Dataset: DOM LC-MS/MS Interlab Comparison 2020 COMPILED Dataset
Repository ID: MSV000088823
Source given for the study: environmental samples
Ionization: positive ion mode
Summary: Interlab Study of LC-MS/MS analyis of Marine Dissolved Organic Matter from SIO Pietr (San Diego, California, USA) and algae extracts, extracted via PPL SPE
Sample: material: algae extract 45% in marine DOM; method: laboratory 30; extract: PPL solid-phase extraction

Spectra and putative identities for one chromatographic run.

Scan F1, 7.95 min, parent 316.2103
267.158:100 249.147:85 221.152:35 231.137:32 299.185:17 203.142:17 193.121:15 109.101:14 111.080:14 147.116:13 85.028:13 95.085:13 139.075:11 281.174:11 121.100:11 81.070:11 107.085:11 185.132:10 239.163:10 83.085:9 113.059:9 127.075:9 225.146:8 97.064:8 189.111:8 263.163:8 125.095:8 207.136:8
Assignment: Ion formula C16H30NO5+; adduct and structure open.
Peak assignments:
81.070 C6H9+
83.085 C6H11+
85.028 C4H5O2+
95.085 C7H11+
97.064 C6H9O+
107.085 C8H11+
109.101 C8H13+
111.080 C7H11O+
113.059 C6H9O2+
125.095 C8H13O+ loss of C8H17NO4
127.075 C7H11O2+ loss of C9H19NO3
139.075 C8H11O2+ loss of C8H19NO3
147.116 C11H15+ loss of C5H15NO5
185.132 C14H17+ loss of C2H13NO5
189.111 C9H17O4+ loss of C7H13NO
203.142 C14H19O+ loss of C2H11NO4
207.136 C13H19O2+ loss of C3H11NO3
221.152 C14H21O2+ loss of C2H9NO3
225.146 C13H21O3+ loss of C3H9NO2
231.137 C15H19O2+ loss of CH11NO3
239.163 C14H23O3+ loss of C2H7NO2
249.147 C15H21O3+ loss of CH9NO2
263.163 C16H23O3+ loss of 2 H2O + NH3
267.158 C15H23O4+ loss of CH7NO
281.174 C16H25O4+ loss of H2O + NH3

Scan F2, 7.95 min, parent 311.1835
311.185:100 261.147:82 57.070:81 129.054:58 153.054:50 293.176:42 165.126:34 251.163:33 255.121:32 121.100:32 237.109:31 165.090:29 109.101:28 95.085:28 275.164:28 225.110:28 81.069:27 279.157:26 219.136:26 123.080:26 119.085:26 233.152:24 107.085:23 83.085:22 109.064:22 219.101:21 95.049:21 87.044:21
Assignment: Ion formula C17H27O5+; adduct and structure open.
Peak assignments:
57.070 C4H9+
81.069 C6H9+
83.085 C6H11+
87.044 C4H7O2+
95.049 C6H7O+
95.085 C7H11+
107.085 C8H11+
109.064 C7H9O+
109.101 C8H13+
119.085 C9H11+ loss of C8H16O5
123.080 C8H11O+ loss of C9H16O4
129.054 C6H9O3+ loss of C11H18O2
153.054 C8H9O3+ loss of C9H18O2
165.090 C10H13O2+ loss of C7H14O3
165.126 C11H17O+ loss of C6H10O4
219.136 C14H19O2+ loss of C3H8O3
225.110 C12H17O4+ loss of C5H10O
233.152 C15H21O2+ loss of C2H6O3
251.163 C15H23O3+ loss of C2H4O2
255.121 C13H19O5+ loss of C4H8
261.147 C16H21O3+ loss of CH6O2
279.157 C16H23O4+ loss of CH4O
311.185 precursor

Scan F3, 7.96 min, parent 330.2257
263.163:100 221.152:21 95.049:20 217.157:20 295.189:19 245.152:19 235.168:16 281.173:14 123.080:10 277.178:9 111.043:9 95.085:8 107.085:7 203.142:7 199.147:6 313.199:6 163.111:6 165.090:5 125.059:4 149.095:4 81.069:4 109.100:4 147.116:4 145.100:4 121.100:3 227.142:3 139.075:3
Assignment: Ion formula C17H32NO5+; adduct and structure open.
Peak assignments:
95.049 C6H7O+
95.085 C7H11+
107.085 C8H11+
111.043 C6H7O2+
123.080 C8H11O+
125.059 C7H9O2+
163.111 C11H15O+ loss of C6H17NO4
165.090 C10H13O2+ loss of C7H19NO3
199.147 C15H19+ loss of C2H13NO5
203.142 C14H19O+ loss of C3H13NO4
217.157 C15H21O+ loss of C2H11NO4
221.152 C14H21O2+ loss of C3H11NO3
235.168 C15H23O2+ loss of C2H9NO3
245.152 C16H21O2+ loss of CH11NO3
263.163 C16H23O3+ loss of CH9NO2
277.178 C17H25O3+ loss of 2 H2O + NH3
281.173 C16H25O4+ loss of CH7NO
295.189 C17H27O4+ loss of H2O + NH3
313.199 C17H29O5+ loss of NH3

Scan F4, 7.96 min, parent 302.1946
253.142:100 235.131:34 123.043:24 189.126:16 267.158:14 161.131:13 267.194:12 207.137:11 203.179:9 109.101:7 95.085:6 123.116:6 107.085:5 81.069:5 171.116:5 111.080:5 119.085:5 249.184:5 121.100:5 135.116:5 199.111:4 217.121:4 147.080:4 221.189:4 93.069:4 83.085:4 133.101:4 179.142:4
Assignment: Ion C15H28NO5+, likely [M+NH4]+ of C15H24O5; structure open.
Peak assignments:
81.069 C6H9+
95.085 C7H11+
107.085 C8H11+ loss of C7H17NO5
109.101 C8H13+ loss of C7H15NO5
111.080 C7H11O+ loss of C8H17NO4
119.085 C9H11+ loss of C6H17NO5
123.043 C7H7O2+ loss of C8H21NO3
123.116 C9H15+ loss of C6H13NO5
135.116 C10H15+ loss of C5H13NO5
147.080 C10H11O+ loss of C5H17NO4
161.131 C12H17+ loss of C3H11NO5
171.116 C13H15+ loss of C2H13NO5
189.126 C13H17O+ loss of C2H11NO4
199.111 C14H15O+ loss of CH13NO4
207.137 C13H19O2+ loss of C2H9NO3
217.121 C14H17O2+ loss of CH11NO3
235.131 C14H19O3+ loss of CH9NO2
253.142 C14H21O4+ loss of CH7NO
267.158 C15H23O4+ loss of H2O + NH3

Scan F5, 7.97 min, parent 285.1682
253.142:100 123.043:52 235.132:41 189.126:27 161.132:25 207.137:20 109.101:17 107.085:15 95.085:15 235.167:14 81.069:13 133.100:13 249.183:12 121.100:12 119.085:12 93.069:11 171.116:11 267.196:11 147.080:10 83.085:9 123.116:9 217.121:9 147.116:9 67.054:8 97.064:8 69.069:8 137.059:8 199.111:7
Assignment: Ion C15H25O5+, likely [M+H]+ of C15H24O5; structure open.
Peak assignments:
67.054 C5H7+
69.069 C5H9+
81.069 C6H9+
83.085 C6H11+
93.069 C7H9+ loss of C8H16O5
95.085 C7H11+ loss of C8H14O5
97.064 C6H9O+ loss of C9H16O4
107.085 C8H11+ loss of C7H14O5
109.101 C8H13+ loss of C7H12O5
119.085 C9H11+ loss of C6H14O5
123.043 C7H7O2+ loss of C8H18O3
123.116 C9H15+ loss of C6H10O5
133.100 C10H13+ loss of C5H12O5
137.059 C8H9O2+ loss of C7H16O3
147.080 C10H11O+ loss of C5H14O4
147.116 C11H15+ loss of C4H10O5
161.132 C12H17+ loss of C3H8O5
171.116 C13H15+ loss of C2H10O5
189.126 C13H17O+ loss of C2H8O4
199.111 C14H15O+ loss of CH10O4
207.137 C13H19O2+ loss of C2H6O3
217.121 C14H17O2+ loss of CH8O3
235.132 C14H19O3+ loss of CH6O2
253.142 C14H21O4+ loss of CH4O

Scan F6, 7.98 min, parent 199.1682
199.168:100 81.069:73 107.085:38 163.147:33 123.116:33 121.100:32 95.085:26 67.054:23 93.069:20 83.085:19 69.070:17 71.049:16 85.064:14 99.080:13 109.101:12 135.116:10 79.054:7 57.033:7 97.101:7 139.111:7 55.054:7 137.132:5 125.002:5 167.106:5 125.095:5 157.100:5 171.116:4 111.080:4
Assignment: Ion formula C12H23O2+; adduct and structure open.
Peak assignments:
55.054 C4H7+ loss of C8H16O2
57.033 C3H5O+ loss of C9H18O
67.054 C5H7+ loss of C7H16O2
69.070 C5H9+ loss of C7H14O2
71.049 C4H7O+ loss of C8H16O
79.054 C6H7+ loss of C6H16O2
81.069 C6H9+ loss of C6H14O2
83.085 C6H11+ loss of C6H12O2
85.064 C5H9O+ loss of C7H14O
93.069 C7H9+ loss of C5H14O2
95.085 C7H11+ loss of C5H12O2
97.101 C7H13+ loss of C5H10O2
99.080 C6H11O+ loss of C6H12O
107.085 C8H11+ loss of C4H12O2
109.101 C8H13+ loss of C4H10O2
111.080 C7H11O+ loss of C5H12O
123.116 C9H15+ loss of C3H8O2
125.095 C8H13O+ loss of C4H10O
135.116 C10H15+ loss of C2H8O2
137.132 C10H17+ loss of C2H6O2
139.111 C9H15O+ loss of C3H8O
163.147 C12H19+ loss of 2 H2O
199.168 precursor

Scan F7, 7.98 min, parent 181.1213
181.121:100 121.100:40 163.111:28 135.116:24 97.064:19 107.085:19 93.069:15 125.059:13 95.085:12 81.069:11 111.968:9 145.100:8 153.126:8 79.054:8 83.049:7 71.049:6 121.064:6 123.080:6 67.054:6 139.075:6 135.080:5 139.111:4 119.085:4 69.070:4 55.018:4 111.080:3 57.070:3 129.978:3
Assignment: Tentative: Dihydroactinidiolide (C11H16O2, [M+H]+), CC1(C)CCCC2(C)OC(=O)C=C12, or a close isomer.
Peak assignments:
57.070 C4H9+ loss of C7H8O2
67.054 C5H7+ loss of C6H10O2
69.070 C5H9+ loss of C6H8O2
79.054 C6H7+ loss of C5H10O2
81.069 C6H9+ loss of C5H8O2
93.069 C7H9+ loss of C4H8O2
95.085 C7H11+ loss of C4H6O2
97.064 C6H9O+ loss of C5H8O
107.085 C8H11+ loss of C3H6O2
119.085 C9H11+ loss of C2H6O2
121.064 C8H9O+ loss of C3H8O
123.080 C8H11O+ loss of C3H6O
125.059 C7H9O2+ loss of C4H8
135.116 C10H15+ loss of CH2O2
139.075 C8H11O2+ loss of C3H6
145.100 C11H13+ loss of 2 H2O
153.126 C10H17O+ loss of CO
163.111 C11H15O+ loss of H2O
181.121 precursor

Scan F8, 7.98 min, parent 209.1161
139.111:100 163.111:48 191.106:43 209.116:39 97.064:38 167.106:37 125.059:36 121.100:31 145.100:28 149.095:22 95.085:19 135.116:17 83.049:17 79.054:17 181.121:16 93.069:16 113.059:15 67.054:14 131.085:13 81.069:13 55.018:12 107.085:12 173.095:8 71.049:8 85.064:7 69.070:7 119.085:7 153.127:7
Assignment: Ion formula C12H17O3+; adduct and structure open.
Peak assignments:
55.018 C3H3O+ loss of C9H14O2
67.054 C5H7+ loss of C7H10O3
69.070 C5H9+ loss of C7H8O3
71.049 C4H7O+ loss of C8H10O2
79.054 C6H7+ loss of C6H10O3
81.069 C6H9+ loss of C6H8O3
83.049 C5H7O+ loss of C7H10O2
85.064 C5H9O+ loss of C7H8O2
93.069 C7H9+ loss of C5H8O3
95.085 C7H11+ loss of C5H6O3
97.064 C6H9O+ loss of C6H8O2
107.085 C8H11+ loss of C4H6O3
113.059 C6H9O2+ loss of C6H8O
119.085 C9H11+ loss of C3H6O3
125.059 C7H9O2+ loss of C5H8O
131.085 C10H11+ loss of C2H6O3
135.116 C10H15+ loss of C2H2O3
139.111 C9H15O+ loss of C3H2O2
145.100 C11H13+ loss of CH2O2 + H2O
149.095 C10H13O+ loss of C2H4O2
153.127 C10H17O+ loss of C2O2
163.111 C11H15O+ loss of CH2O2
167.106 C10H15O2+ loss of C2H2O
173.095 C12H13O+ loss of 2 H2O
181.121 C11H17O2+ loss of CO
191.106 C12H15O2+ loss of H2O
209.116 precursor

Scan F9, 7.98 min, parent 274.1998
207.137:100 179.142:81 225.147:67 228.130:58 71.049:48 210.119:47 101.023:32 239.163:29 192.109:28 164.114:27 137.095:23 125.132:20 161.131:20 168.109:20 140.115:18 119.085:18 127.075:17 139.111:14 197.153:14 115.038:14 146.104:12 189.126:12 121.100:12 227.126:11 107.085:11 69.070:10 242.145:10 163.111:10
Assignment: Ion C14H28NO4+, likely [M+NH4]+ of C14H24O4; structure open.
Peak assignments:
69.070 C5H9+
71.049 C4H7O+
101.023 C4H5O3+ loss of C10H23NO
107.085 C8H11+ loss of C6H17NO4
115.038 C5H7O3+ loss of C9H21NO
119.085 C9H11+ loss of C5H17NO4
125.132 C9H17+ loss of C5H11NO4
127.075 C7H11O2+ loss of C7H17NO2
137.095 C9H13O+ loss of C5H15NO3
139.111 C9H15O+ loss of C5H13NO3
161.131 C12H17+ loss of C2H11NO4
163.111 C11H15O+ loss of C3H13NO3
179.142 C12H19O+ loss of C2H9NO3
189.126 C13H17O+ loss of CH11NO3
197.153 C12H21O2+ loss of C2H7NO2
207.137 C13H19O2+ loss of CH9NO2
225.147 C13H21O3+ loss of CH7NO
239.163 C14H23O3+ loss of H2O + NH3

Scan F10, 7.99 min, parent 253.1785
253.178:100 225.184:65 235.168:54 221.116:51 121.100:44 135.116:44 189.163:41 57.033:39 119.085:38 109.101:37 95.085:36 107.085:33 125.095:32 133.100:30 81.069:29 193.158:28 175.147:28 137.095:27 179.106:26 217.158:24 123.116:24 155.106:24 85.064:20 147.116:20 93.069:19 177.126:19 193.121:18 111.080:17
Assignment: Ion formula C15H25O3+; adduct and structure open.
Peak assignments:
57.033 C3H5O+ loss of C12H20O2
81.069 C6H9+ loss of C9H16O3
85.064 C5H9O+ loss of C10H16O2
93.069 C7H9+ loss of C8H16O3
95.085 C7H11+ loss of C8H14O3
107.085 C8H11+ loss of C7H14O3
109.101 C8H13+ loss of C7H12O3
111.080 C7H11O+ loss of C8H14O2
119.085 C9H11+ loss of C6H14O3
123.116 C9H15+ loss of C6H10O3
125.095 C8H13O+ loss of C7H12O2
133.100 C10H13+ loss of C5H12O3
135.116 C10H15+ loss of C5H10O3
137.095 C9H13O+ loss of C6H12O2
147.116 C11H15+ loss of C4H10O3
155.106 C9H15O2+ loss of C6H10O
175.147 C13H19+ loss of C2H6O3
177.126 C12H17O+ loss of C3H8O2
179.106 C11H15O2+ loss of C4H10O
189.163 C14H21+ loss of CH2O2 + H2O
193.121 C12H17O2+ loss of C3H8O
193.158 C13H21O+ loss of C2H4O2
217.158 C15H21O+ loss of 2 H2O
225.184 C14H25O2+ loss of CO
235.168 C15H23O2+ loss of H2O
253.178 precursor

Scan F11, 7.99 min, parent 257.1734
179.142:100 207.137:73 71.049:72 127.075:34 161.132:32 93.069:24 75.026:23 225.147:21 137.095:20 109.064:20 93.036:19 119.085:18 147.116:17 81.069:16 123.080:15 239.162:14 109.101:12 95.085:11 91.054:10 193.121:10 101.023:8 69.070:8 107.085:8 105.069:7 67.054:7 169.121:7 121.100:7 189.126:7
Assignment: Ion formula C14H25O4+; adduct and structure open.
Peak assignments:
67.054 C5H7+ loss of C9H18O4
69.070 C5H9+ loss of C9H16O4
71.049 C4H7O+ loss of C10H18O3
81.069 C6H9+ loss of C8H16O4
91.054 C7H7+ loss of C7H18O4
93.069 C7H9+ loss of C7H16O4
95.085 C7H11+ loss of C7H14O4
101.023 C4H5O3+ loss of C10H20O
105.069 C8H9+ loss of C6H16O4
107.085 C8H11+ loss of C6H14O4
109.064 C7H9O+ loss of C7H16O3
109.101 C8H13+ loss of C6H12O4
119.085 C9H11+ loss of C5H14O4
123.080 C8H11O+ loss of C6H14O3
127.075 C7H11O2+ loss of C7H14O2
137.095 C9H13O+ loss of C5H12O3
147.116 C11H15+ loss of C3H10O4
161.132 C12H17+ loss of C2H8O4
169.121 C10H17O2+ loss of C4H8O2
179.142 C12H19O+ loss of C2H6O3
189.126 C13H17O+ loss of CH8O3
193.121 C12H17O2+ loss of C2H8O2
207.137 C13H19O2+ loss of CH6O2
225.147 C13H21O3+ loss of CH4O
239.162 C14H23O3+ loss of H2O

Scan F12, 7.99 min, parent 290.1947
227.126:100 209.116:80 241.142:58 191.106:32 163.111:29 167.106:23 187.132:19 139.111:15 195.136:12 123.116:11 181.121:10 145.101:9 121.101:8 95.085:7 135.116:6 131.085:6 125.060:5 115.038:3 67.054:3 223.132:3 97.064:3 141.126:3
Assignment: Ion C14H28NO5+, likely [M+NH4]+ of C14H24O5; structure open.
Peak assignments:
95.085 C7H11+ loss of C7H17NO5
123.116 C9H15+ loss of C5H13NO5
125.060 C7H9O2+ loss of C7H19NO3
131.085 C10H11+ loss of C4H17NO5
135.116 C10H15+ loss of C4H13NO5
139.111 C9H15O+ loss of C5H13NO4
145.101 C11H13+ loss of C3H15NO5
163.111 C11H15O+ loss of C3H13NO4
181.121 C11H17O2+ loss of C3H11NO3
187.132 C10H19O3+ loss of C4H9NO2
191.106 C12H15O2+ loss of C2H13NO3
195.136 C12H19O2+ loss of C2H9NO3
209.116 C12H17O3+ loss of C2H11NO2
227.126 C12H19O4+ loss of C2H9NO
241.142 C13H21O4+ loss of CH7NO

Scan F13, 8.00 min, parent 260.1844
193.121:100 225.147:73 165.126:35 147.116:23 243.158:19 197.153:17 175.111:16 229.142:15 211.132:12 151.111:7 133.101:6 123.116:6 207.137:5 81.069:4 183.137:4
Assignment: Ion formula C13H26NO4+; adduct and structure open.
Peak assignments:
81.069 C6H9+ loss of C7H17NO4
123.116 C9H15+ loss of C4H11NO4
133.101 C10H13+ loss of C3H13NO4
147.116 C11H15+ loss of C2H11NO4
151.111 C10H15O+ loss of C3H11NO3
165.126 C11H17O+ loss of C2H9NO3
175.111 C12H15O+ loss of CH11NO3
193.121 C12H17O2+ loss of CH9NO2
197.153 C12H21O2+ loss of CH5NO2
207.137 C13H19O2+ loss of 2 H2O + NH3
211.132 C12H19O3+ loss of CH7NO
225.147 C13H21O3+ loss of H2O + NH3
229.142 C12H21O4+ loss of CH5N
243.158 C13H23O4+ loss of NH3

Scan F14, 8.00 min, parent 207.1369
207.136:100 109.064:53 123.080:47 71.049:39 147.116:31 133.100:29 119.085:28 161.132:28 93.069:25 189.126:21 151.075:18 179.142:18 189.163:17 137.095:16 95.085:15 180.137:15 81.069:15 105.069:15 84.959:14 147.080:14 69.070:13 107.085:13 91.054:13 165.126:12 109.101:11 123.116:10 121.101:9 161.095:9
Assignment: Ion formula C13H19O2+; adduct and structure open.
Peak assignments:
69.070 C5H9+ loss of C8H10O2
71.049 C4H7O+ loss of C9H12O
81.069 C6H9+ loss of C7H10O2
91.054 C7H7+ loss of C6H12O2
93.069 C7H9+ loss of C6H10O2
95.085 C7H11+ loss of C6H8O2
105.069 C8H9+ loss of C5H10O2
107.085 C8H11+ loss of C5H8O2
109.064 C7H9O+ loss of C6H10O
109.101 C8H13+ loss of C5H6O2
119.085 C9H11+ loss of C4H8O2
123.080 C8H11O+ loss of C5H8O
123.116 C9H15+ loss of C4H4O2
133.100 C10H13+ loss of C3H6O2
137.095 C9H13O+ loss of C4H6O
147.080 C10H11O+ loss of C3H8O
147.116 C11H15+ loss of C2H4O2
151.075 C9H11O2+ loss of C4H8
161.095 C11H13O+ loss of C2H6O
161.132 C12H17+ loss of CH2O2
165.126 C11H17O+ loss of C2H2O
179.142 C12H19O+ loss of CO
189.126 C13H17O+ loss of H2O
207.136 precursor

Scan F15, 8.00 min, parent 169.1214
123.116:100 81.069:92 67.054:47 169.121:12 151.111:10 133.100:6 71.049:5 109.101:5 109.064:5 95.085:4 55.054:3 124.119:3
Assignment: Ion formula C10H17O2+; adduct and structure open.
Peak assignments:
67.054 C5H7+ loss of C5H10O2
71.049 C4H7O+ loss of C6H10O
81.069 C6H9+ loss of C4H8O2
95.085 C7H11+ loss of C3H6O2
109.064 C7H9O+ loss of C3H8O
109.101 C8H13+ loss of C2H4O2
123.116 C9H15+ loss of CH2O2
133.100 C10H13+ loss of 2 H2O
151.111 C10H15O+ loss of H2O
169.121 precursor

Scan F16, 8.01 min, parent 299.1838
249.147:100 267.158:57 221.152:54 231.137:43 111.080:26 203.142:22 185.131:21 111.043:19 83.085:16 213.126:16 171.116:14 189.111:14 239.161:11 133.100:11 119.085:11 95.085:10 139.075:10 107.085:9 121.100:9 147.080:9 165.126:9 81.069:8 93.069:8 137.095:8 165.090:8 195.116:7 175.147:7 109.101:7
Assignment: Ion C16H27O5+, likely [M+H]+ of C16H26O5; structure open.
Peak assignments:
81.069 C6H9+
83.085 C6H11+
93.069 C7H9+
95.085 C7H11+
107.085 C8H11+ loss of C8H16O5
109.101 C8H13+ loss of C8H14O5
111.043 C6H7O2+ loss of C10H20O3
111.080 C7H11O+ loss of C9H16O4
119.085 C9H11+ loss of C7H16O5
133.100 C10H13+ loss of C6H14O5
137.095 C9H13O+ loss of C7H14O4
139.075 C8H11O2+ loss of C8H16O3
147.080 C10H11O+ loss of C6H16O4
165.090 C10H13O2+ loss of C6H14O3
165.126 C11H17O+ loss of C5H10O4
171.116 C13H15+ loss of C3H12O5
175.147 C13H19+ loss of C3H8O5
185.131 C14H17+ loss of C2H10O5
189.111 C9H17O4+ loss of C7H10O
195.116 C15H15+ loss of CH12O5
203.142 C14H19O+ loss of C2H8O4
213.126 C15H17O+ loss of CH10O4
221.152 C14H21O2+ loss of C2H6O3
231.137 C15H19O2+ loss of CH8O3
249.147 C15H21O3+ loss of CH6O2
267.158 C15H23O4+ loss of CH4O

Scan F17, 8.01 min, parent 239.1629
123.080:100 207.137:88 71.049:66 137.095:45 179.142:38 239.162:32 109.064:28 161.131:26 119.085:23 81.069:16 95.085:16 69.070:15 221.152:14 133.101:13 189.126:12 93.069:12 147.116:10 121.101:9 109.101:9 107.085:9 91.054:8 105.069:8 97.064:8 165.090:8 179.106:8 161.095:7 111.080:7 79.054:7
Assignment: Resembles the [M+H]+ spectrum of Methyl jasmonate (CCC=CCC1C(=O)CCC1CC(=O)OC, m/z 225.1485); the precursor differs by +CH2. That gives C14H22O3 ([M+H]+). The scaffold is a hypothesis.
Peak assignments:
69.070 C5H9+ loss of C9H14O3
71.049 C4H7O+ loss of C10H16O2
79.054 C6H7+ loss of C8H16O3
81.069 C6H9+ loss of C8H14O3
91.054 C7H7+ loss of C7H16O3
93.069 C7H9+ loss of C7H14O3
95.085 C7H11+ loss of C7H12O3
97.064 C6H9O+ loss of C8H14O2
105.069 C8H9+ loss of C6H14O3
107.085 C8H11+ loss of C6H12O3
109.064 C7H9O+ loss of C7H14O2
109.101 C8H13+ loss of C6H10O3
111.080 C7H11O+ loss of C7H12O2
119.085 C9H11+ loss of C5H12O3
123.080 C8H11O+ loss of C6H12O2
133.101 C10H13+ loss of C4H10O3
137.095 C9H13O+ loss of C5H10O2
147.116 C11H15+ loss of C3H8O3
161.131 C12H17+ loss of C2H6O3
165.090 C10H13O2+ loss of C4H10O
179.106 C11H15O2+ loss of C3H8O
179.142 C12H19O+ loss of C2H4O2
189.126 C13H17O+ loss of CH6O2
207.137 C13H19O2+ loss of CH4O
221.152 C14H21O2+ loss of H2O
239.162 precursor

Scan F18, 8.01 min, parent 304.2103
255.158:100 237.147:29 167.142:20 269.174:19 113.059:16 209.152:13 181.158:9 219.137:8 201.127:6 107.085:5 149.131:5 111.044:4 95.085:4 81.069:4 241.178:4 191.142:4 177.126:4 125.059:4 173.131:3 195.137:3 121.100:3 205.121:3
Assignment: Ion formula C15H30NO5+; adduct and structure open.
Peak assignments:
81.069 C6H9+
95.085 C7H11+
107.085 C8H11+ loss of C7H19NO5
111.044 C6H7O2+ loss of C9H23NO3
113.059 C6H9O2+ loss of C9H21NO3
149.131 C11H17+ loss of C4H13NO5
167.142 C11H19O+ loss of C4H11NO4
181.158 C12H21O+ loss of C3H9NO4
191.142 C13H19O+ loss of C2H11NO4
201.127 C14H17O+ loss of CH13NO4
209.152 C13H21O2+ loss of C2H9NO3
219.137 C14H19O2+ loss of CH11NO3
237.147 C14H21O3+ loss of CH9NO2
241.178 C14H25O3+ loss of CH5NO2
255.158 C14H23O4+ loss of CH7NO
269.174 C15H25O4+ loss of H2O + NH3

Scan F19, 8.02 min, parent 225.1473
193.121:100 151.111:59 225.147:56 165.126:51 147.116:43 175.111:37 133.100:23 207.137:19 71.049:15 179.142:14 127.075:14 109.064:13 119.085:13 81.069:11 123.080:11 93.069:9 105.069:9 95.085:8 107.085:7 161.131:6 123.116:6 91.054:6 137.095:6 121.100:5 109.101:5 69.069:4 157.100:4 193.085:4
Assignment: Ion formula C13H21O3+; adduct and structure open.
Peak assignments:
69.069 C5H9+ loss of C8H12O3
71.049 C4H7O+ loss of C9H14O2
81.069 C6H9+ loss of C7H12O3
91.054 C7H7+ loss of C6H14O3
93.069 C7H9+ loss of C6H12O3
95.085 C7H11+ loss of C6H10O3
105.069 C8H9+ loss of C5H12O3
107.085 C8H11+ loss of C5H10O3
109.064 C7H9O+ loss of C6H12O2
109.101 C8H13+ loss of C5H8O3
119.085 C9H11+ loss of C4H10O3
123.080 C8H11O+ loss of C5H10O2
123.116 C9H15+ loss of C4H6O3
127.075 C7H11O2+ loss of C6H10O
133.100 C10H13+ loss of C3H8O3
137.095 C9H13O+ loss of C4H8O2
147.116 C11H15+ loss of C2H6O3
151.111 C10H15O+ loss of C3H6O2
157.100 C12H13+ loss of CH8O3
161.131 C12H17+ loss of CH2O2 + H2O
165.126 C11H17O+ loss of C2H4O2
175.111 C12H15O+ loss of CH6O2
179.142 C12H19O+ loss of CH2O2
193.121 C12H17O2+ loss of CH4O
207.137 C13H19O2+ loss of H2O
225.147 precursor

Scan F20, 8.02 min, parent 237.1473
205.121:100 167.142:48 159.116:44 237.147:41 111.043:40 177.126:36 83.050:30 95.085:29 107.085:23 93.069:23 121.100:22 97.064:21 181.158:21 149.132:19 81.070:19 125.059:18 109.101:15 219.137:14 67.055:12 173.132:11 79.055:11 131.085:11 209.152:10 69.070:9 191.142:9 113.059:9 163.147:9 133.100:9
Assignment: Ion formula C14H21O3+; adduct and structure open.
Peak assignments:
67.055 C5H7+ loss of C9H14O3
69.070 C5H9+ loss of C9H12O3
79.055 C6H7+ loss of C8H14O3
81.070 C6H9+ loss of C8H12O3
83.050 C5H7O+ loss of C9H14O2
93.069 C7H9+ loss of C7H12O3
95.085 C7H11+ loss of C7H10O3
97.064 C6H9O+ loss of C8H12O2
107.085 C8H11+ loss of C6H10O3
109.101 C8H13+ loss of C6H8O3
111.043 C6H7O2+ loss of C8H14O
113.059 C6H9O2+ loss of C8H12O
125.059 C7H9O2+ loss of C7H12O
131.085 C10H11+ loss of C4H10O3
133.100 C10H13+ loss of C4H8O3
149.132 C11H17+ loss of C3H4O3
159.116 C12H15+ loss of C2H6O3
163.147 C12H19+ loss of C2H2O3
167.142 C11H19O+ loss of C3H2O2
173.132 C13H17+ loss of CH2O2 + H2O
177.126 C12H17O+ loss of C2H4O2
181.158 C12H21O+ loss of C2O2
191.142 C13H19O+ loss of CH2O2
205.121 C13H17O2+ loss of CH4O
209.152 C13H21O2+ loss of CO
219.137 C14H19O2+ loss of H2O
237.147 precursor
